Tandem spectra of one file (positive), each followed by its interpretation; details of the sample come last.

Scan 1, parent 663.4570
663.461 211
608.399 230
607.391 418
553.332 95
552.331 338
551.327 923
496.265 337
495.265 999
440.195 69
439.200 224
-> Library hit: Tris(2,4-di-tert-butylphenyl)phosphate; C42H63O4P; [M+H]+; CC(C)(C)c1ccc(OP(=O)(Oc2ccc(C(C)(C)C)cc2C(C)(C)C)Oc2ccc(C(C)(C)C)cc2C(C)(C)C)c(C(C)(C)C)c1. Class: Organic phosphoric acids and derivatives. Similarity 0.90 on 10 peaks. RT 8.5 min.
Fragment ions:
495.265 C30H40O4P+
551.327 C34H48O4P+
607.391 C38H56O4P+
608.399 C38H57O4P+•
663.461 C42H64O4P+ (precursor)

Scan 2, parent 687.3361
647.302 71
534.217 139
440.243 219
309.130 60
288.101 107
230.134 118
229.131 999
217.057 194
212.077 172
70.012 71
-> Formula C35H40F2N10O3 ([M+H]+), rings plus double bonds: 20. No structure assigned. RT 3.2 min.
Fragment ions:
212.077 C7H10N5O3+
217.057 C12H7F2N2+
647.302 C32H37F2N10O3+

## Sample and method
Organism or sample type: Bifidobacterium longum subsp. infantis
Mass spectrometer: impact HD
Study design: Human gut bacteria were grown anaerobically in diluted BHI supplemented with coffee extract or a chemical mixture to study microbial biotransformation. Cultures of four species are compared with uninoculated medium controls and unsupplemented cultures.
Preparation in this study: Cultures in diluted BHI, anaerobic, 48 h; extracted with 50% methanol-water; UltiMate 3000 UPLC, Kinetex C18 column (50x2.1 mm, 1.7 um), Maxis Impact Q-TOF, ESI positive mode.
Extract: 50% methanol-water
Setting: anaerobic
Treatment: coffee extract
Time: 48 h
Strain: ATCC 15697
Medium: diluted BHI
Study: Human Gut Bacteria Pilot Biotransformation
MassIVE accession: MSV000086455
